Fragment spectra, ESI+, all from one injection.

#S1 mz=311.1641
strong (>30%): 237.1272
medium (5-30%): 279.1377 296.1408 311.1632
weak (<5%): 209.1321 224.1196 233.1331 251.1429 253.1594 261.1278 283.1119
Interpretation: Fragment formulas: 279.1377 C19H19O2+, 251.1429 C18H19O+, 237.1272 C17H17O+. Composition C20H23O3+; not identified further. RT = 968 s

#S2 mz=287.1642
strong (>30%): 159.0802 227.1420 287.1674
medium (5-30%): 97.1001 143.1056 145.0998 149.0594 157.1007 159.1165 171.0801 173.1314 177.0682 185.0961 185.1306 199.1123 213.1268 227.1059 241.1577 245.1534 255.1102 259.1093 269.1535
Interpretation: Main product ions: 227.1420 C16H19O+, 159.0802 C11H11O+. Composition C18H23O3+; not identified further. Likely class: Prenol lipids. RT = 957 s

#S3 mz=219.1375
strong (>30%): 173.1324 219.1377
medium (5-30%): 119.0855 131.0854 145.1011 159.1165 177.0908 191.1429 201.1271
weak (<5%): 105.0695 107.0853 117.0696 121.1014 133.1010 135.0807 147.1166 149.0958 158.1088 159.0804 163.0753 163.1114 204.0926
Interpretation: Fragments: 173.1324 C13H17+, 145.1011 C11H13+. Composition C14H19O2+; not identified further. RT = 950 s

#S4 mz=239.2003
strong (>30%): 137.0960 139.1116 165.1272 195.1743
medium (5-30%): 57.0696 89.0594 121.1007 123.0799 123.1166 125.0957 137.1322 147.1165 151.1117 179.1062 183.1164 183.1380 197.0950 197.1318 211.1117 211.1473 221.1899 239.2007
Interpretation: Fragment formulas: 165.1272 C11H17O+, 139.1116 C9H15O+. Composition C15H27O2+; not identified further. RT = 1007 s

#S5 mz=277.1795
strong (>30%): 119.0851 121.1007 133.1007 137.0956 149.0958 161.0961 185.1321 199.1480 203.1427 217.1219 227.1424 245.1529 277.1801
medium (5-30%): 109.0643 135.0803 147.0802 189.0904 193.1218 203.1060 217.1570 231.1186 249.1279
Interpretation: Main product ions: 203.1427 C14H19O+, 161.0961 C11H13O+, 149.0958 C10H13O+, 137.0956 C9H13O+. Composition C17H25O3+; not identified further. RT = 960 s

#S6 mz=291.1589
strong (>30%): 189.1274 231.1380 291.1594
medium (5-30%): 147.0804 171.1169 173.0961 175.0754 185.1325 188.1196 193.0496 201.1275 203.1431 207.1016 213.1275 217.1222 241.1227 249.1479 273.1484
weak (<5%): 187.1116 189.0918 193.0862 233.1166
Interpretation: Assigned ions: 231.1380 C15H19O2+, 207.1016 C12H15O3+, 189.1274 C13H17O+. Composition C17H23O4+; not identified further. RT = 899 s

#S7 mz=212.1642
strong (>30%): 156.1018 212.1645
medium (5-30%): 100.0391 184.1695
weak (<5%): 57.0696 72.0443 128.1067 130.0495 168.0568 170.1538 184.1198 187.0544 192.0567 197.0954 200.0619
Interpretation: Fragments: 156.1018 C8H14NO2+, 100.0391 C4H6NO2+. Composition C12H22NO2+; not identified further. RT = 896 s.
Possible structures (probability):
  4-(dibutylamino)-4-oxobutanoic acid, CCCCN(CCCC)C(=O)CCC(=O)O as [M+H-H2O]+: 0.30
  1-octylpyrrolidine-2,5-dione, CCCCCCCCN1C(=O)CCC1=O as [M+H]+: 0.03
  none of these: 0.67

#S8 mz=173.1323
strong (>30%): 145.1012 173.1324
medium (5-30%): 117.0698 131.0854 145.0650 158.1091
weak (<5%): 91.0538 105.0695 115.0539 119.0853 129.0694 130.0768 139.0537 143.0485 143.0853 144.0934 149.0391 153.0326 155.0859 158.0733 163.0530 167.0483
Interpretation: Assigned ions: 145.1012 C11H13+, 143.0853 C11H11+, 131.0854 C10H11+, 119.0853 C9H11+, 117.0698 C9H9+, 105.0695 C8H9+. Composition C13H17+; not identified further. RT = 949 s

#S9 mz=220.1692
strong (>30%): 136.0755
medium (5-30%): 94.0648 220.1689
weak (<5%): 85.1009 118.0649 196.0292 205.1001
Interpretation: Fragment formulas: 136.0755 C8H10NO+, 94.0648 C6H8N+. Ion C14H22NO+, likely [M+H]+ of C14H21NO; structure open. RT = 983 s

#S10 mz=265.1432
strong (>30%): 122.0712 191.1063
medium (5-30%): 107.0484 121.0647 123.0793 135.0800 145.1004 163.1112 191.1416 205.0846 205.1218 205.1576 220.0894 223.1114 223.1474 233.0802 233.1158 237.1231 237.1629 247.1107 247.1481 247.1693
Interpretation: Composition C15H21O4+; not identified further. RT = 953 s

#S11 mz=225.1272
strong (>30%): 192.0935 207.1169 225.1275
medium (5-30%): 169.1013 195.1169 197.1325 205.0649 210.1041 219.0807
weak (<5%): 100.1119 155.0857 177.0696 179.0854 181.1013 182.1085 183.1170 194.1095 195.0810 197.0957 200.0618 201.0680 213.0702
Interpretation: Assigned ions: 207.1169 C16H15+, 197.1325 C15H17+, 195.1169 C15H15+, 169.1013 C13H13+. Composition C16H17O+; not identified further. RT = 962 s

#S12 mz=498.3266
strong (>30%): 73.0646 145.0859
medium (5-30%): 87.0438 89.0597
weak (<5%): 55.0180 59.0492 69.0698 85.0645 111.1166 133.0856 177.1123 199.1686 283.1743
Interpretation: Main product ions: 145.0859 C7H13O3+, 73.0646 C4H9O+. Ion C23H48NO10+, likely [M+NH4]+ of C23H44O10; structure open. Likely class: Carboxylic acids and derivatives. RT = 1013 s

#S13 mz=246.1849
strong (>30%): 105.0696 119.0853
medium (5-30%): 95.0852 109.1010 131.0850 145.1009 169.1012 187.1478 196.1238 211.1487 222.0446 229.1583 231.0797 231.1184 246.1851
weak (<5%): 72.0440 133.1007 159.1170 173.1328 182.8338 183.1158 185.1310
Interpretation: Assigned ions: 119.0853 C9H11+, 109.1010 C8H13+, 105.0696 C8H9+. Composition C16H24NO+; not identified further. RT = 996 s

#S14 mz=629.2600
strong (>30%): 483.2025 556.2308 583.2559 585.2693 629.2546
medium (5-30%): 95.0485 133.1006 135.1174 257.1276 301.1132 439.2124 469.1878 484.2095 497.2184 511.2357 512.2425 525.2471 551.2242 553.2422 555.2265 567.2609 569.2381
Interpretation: Main product ions: 585.2693 C33H37N4O6+, 569.2381 C32H33N4O6+, 556.2308 C33H34NO7+, 512.2425 C32H34NO5+, 483.2025 C28H27N4O4+, 439.2124 C27H27N4O2+. Ion C34H37N4O8+, likely [M+H]+ of C34H36N4O8; structure open. RT = 976 s

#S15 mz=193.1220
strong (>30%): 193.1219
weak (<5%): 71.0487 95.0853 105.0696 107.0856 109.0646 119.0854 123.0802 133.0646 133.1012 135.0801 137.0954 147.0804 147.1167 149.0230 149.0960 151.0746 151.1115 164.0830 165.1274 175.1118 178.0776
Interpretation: Main product ions: 133.0646 C9H9O+, 123.0802 C8H11O+, 105.0696 C8H9+. Composition C12H17O2+; not identified further. RT = 1025 s

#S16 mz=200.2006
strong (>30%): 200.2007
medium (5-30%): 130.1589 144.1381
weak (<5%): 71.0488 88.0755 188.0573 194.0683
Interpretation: Ion C12H26NO+, likely [M+H]+ of C12H25NO; structure open. RT = 1015 s.
Possible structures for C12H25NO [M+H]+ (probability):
  N,N-dibutylbutanamide, CCCCN(CCCC)C(=O)CCC: 0.28
  N,N-dibutyl-2-methylpropanamide, CCCCN(CCCC)C(=O)C(C)C: 0.14
  none of these: 0.58

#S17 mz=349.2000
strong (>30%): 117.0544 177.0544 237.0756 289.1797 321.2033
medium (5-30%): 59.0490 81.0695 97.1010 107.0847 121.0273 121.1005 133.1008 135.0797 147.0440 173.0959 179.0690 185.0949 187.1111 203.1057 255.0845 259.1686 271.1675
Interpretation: Fragment formulas: 289.1797 C18H25O3+, 117.0544 C5H9O3+. Composition C20H29O5+; not identified further. RT = 1024 s

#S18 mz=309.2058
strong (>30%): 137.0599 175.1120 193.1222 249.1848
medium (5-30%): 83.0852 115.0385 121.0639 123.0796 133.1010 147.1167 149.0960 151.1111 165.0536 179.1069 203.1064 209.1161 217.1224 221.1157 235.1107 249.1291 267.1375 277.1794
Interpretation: Main product ions: 249.1848 C16H25O2+, 193.1222 C12H17O2+, 179.1069 C11H15O2+, 175.1120 C12H15O+, 137.0599 C8H9O2+, 115.0385 C5H7O3+. Composition C18H29O4+; not identified further. RT = 1029 s

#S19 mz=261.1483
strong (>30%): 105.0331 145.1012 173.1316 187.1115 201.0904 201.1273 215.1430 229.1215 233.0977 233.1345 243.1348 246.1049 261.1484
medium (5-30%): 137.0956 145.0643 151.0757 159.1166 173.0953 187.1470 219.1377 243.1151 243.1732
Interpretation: Peaks explained: 215.1430 C15H19O+, 201.1273 C14H17O+, 187.1115 C13H15O+. Composition C16H21O3+; not identified further. RT = 984 s

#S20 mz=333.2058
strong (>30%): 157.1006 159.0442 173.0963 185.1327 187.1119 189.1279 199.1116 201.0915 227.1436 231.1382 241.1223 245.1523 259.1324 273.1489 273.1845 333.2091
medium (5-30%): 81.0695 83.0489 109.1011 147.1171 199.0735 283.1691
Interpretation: Peaks explained: 259.1324 C16H19O3+, 245.1523 C16H21O2+, 173.0963 C12H13O+, 159.0442 C10H7O2+. Ion C20H29O4+, likely [M+H]+ of C20H28O4; structure open. RT = 963 s.
Possible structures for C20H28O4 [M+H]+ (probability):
  Carnosic acid, CC(C)c1cc2c(c(O)c1O)C1(C(=O)O)CCCC(C)(C)C1CC2: 0.46
  COC1C2=C(C(=O)C(=O)C(C(C)C)=C2O)C2(C)CCCC(C)(C)C12: 0.09
  COC(=O)C1(C)CCCC2(C)C3=CC(=O)OC(C(C)C)C3=CCC12: 0.03
  none of these: 0.42

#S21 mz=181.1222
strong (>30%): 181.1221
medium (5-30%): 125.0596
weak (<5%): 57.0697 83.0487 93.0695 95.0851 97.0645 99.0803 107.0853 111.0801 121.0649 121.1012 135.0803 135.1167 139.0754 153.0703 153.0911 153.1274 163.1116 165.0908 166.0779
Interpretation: Fragment formulas: 153.0911 C9H13O2+, 135.1167 C10H15+, 125.0596 C7H9O2+, 107.0853 C8H11+, 97.0645 C6H9O+, 57.0697 C4H9+. Composition C11H17O2+; not identified further. RT = 964 s

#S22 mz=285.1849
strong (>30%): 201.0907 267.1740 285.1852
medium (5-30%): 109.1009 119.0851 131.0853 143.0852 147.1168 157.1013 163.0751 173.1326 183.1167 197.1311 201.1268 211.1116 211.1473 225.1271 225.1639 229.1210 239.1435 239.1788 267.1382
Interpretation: Assigned ions: 267.1740 C19H23O+, 201.1268 C14H17O+, 201.0907 C13H13O2+, 109.1009 C8H13+. Composition C19H25O2+; not identified further. RT = 899 s

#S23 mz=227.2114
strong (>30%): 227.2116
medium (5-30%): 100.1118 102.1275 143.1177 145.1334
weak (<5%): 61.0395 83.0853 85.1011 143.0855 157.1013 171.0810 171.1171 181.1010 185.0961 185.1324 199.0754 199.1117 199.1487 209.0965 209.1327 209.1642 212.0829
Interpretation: Peaks explained: 143.1177 C7H15N2O+, 102.1275 C6H16N+, 100.1118 C6H14N+. Ion C13H27N2O+, likely [M+H]+ of C13H26N2O; structure open. RT = 896 s.
Possible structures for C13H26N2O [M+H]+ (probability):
  1-cyclohexyl-3-(3-methylpentan-2-yl)urea, CCC(C)C(C)NC(=O)NC1CCCCC1: 0.09
  1-cyclohexyl-3-(3,3-dimethylbutan-2-yl)urea, CC(NC(=O)NC1CCCCC1)C(C)(C)C: 0.06
  none of these: 0.85

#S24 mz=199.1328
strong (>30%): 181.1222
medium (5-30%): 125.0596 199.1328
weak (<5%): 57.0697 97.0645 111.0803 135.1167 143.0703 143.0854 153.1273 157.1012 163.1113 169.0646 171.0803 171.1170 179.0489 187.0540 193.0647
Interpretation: Assigned ions: 181.1222 C11H17O2+, 125.0596 C7H9O2+. Composition C11H19O3+; not identified further. RT = 965 s

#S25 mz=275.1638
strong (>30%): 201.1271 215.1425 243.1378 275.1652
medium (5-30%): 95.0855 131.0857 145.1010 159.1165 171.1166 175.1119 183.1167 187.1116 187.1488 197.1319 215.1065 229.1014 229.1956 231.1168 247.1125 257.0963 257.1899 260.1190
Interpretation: Peaks explained: 243.1378 C16H19O2+, 201.1271 C14H17O+. Composition C17H23O3+; not identified further. RT = 1029 s

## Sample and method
Source given for the study: environmental samples
Instrument: Q Exactive
Preparation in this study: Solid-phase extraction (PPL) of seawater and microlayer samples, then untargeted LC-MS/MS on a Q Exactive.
Setting: seaspray mesocosm
Material: dissolved organic matter
Extract: solid-phase extraction (PPL)
Project: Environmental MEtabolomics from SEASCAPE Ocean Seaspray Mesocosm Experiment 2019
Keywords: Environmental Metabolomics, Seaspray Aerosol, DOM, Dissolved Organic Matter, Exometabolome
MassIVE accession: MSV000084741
